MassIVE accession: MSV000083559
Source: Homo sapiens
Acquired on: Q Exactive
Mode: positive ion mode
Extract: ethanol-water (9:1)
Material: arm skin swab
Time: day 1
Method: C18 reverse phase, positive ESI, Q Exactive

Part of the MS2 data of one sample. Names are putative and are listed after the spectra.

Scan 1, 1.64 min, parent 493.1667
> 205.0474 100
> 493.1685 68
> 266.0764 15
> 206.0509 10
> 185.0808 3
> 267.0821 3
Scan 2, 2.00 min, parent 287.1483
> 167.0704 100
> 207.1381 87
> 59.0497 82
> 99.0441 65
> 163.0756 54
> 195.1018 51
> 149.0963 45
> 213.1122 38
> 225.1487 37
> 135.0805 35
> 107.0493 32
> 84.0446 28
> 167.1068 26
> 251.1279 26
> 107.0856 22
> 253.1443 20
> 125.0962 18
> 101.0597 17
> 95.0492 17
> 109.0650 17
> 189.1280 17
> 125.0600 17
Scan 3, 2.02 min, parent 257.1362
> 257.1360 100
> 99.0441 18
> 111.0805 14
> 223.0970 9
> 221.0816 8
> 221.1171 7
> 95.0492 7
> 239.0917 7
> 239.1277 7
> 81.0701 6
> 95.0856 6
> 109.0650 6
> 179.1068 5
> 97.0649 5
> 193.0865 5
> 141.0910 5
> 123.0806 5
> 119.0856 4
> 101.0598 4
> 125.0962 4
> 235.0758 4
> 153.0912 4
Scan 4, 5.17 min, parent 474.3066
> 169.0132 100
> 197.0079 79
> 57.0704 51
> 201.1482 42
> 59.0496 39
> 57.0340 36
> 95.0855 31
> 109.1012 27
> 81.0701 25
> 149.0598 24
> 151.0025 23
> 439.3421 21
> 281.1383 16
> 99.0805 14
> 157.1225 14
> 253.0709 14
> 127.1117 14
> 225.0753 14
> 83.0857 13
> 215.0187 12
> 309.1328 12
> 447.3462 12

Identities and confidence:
1 (493.1667): Ion C22H30NaO11+, likely [M+Na]+ of C22H30O11; structure open. Confidence 0.95.
Assigned peaks: 493.1685: precursor | 266.0764: C11H15NaO6+• | 205.0474: C9H10NaO4+
Possible structures for C22H30O11 [M+Na]+ (probability): COc1cc(C(O)C(CO)Oc2c(OC)cc(C(O)C(O)CO)cc2OC)cc(OC)c1O (in silico) (0.18) | something else (0.82)
2 (287.1483): Ion C14H23O6+, likely [M+H]+ of C14H22O6; structure open.
Assigned peaks: 251.1279: C14H19O4+ (2 H2O lost) | 225.1487: C13H21O3+ (CH2O3 lost) | 213.1122: C11H17O4+ (C3H6O2 lost) | 207.1381: C13H19O2+ (CH4O4 lost) | 195.1018: C11H15O3+ (C3H8O3 lost) | 189.1280: C13H17O+ (CH6O5 lost) | 167.1068: C10H15O2+ | 167.0704: C9H11O3+ | 149.0963: C10H13O+ | 135.0805: C9H11O+ | 125.0962: C8H13O+ | 125.0600: C7H9O2+ | 109.0650: C7H9O+ | 107.0856: C8H11+ | 107.0493: C7H7O+ | 101.0597: C5H9O2+ | 99.0441: C5H7O2+ | 95.0492: C6H7O+ | 59.0497: C3H7O+
3 (257.1362): Ion C11H22NaO5+, likely [M+Na]+ of C11H22O5; structure open. Another ion of the same compound would help confirm this. Confidence 0.92.
Assigned peaks: 257.1360: precursor | 179.1068: C11H15O2+ (H7NaO3 lost) | 153.0912: C9H13O2+ | 141.0910: C8H13O2+ | 125.0962: C8H13O+ | 123.0806: C8H11O+ | 119.0856: C9H11+ | 111.0805: C7H11O+ | 109.0650: C7H9O+ | 101.0598: C5H9O2+ | 99.0441: C5H7O2+ | 97.0649: C6H9O+ | 95.0856: C7H11+ | 95.0492: C6H7O+ | 81.0701: C6H9+
4 (474.3066): Ion C24H44NO8+, likely [M+NH4]+ of C24H40O8; structure open. Likely class: Carboxylic acids and derivatives. Confidence 0.94.
Assigned peaks: 253.0709: C12H13O6+ | 225.0753: C11H13O5+ | 215.0187: C8H7O7+ | 201.1482: C11H21O3+ | 197.0079: C8H5O6+ | 169.0132: C7H5O5+ | 157.1225: C9H17O2+ | 149.0598: C9H9O2+ | 127.1117: C8H15O+ | 109.1012: C8H13+ | 99.0805: C6H11O+ | 95.0855: C7H11+ | 83.0857: C6H11+ | 81.0701: C6H9+ | 59.0496: C3H7O+ | 57.0704: C4H9+ | 57.0340: C3H5O+
Possible structures for C24H40O8 [M+NH4]+ (probability): CC(C)COC(=O)C1C(C(=O)OCC(C)C)C(C(=O)OCC(C)C)C1C(=O)OCC(C)C (0.14) | CCCCOC(=O)C1C(C(=O)OCCCC)C(C(=O)OCCCC)C1C(=O)OCCCC (in silico) (0.05) | something else (0.81)
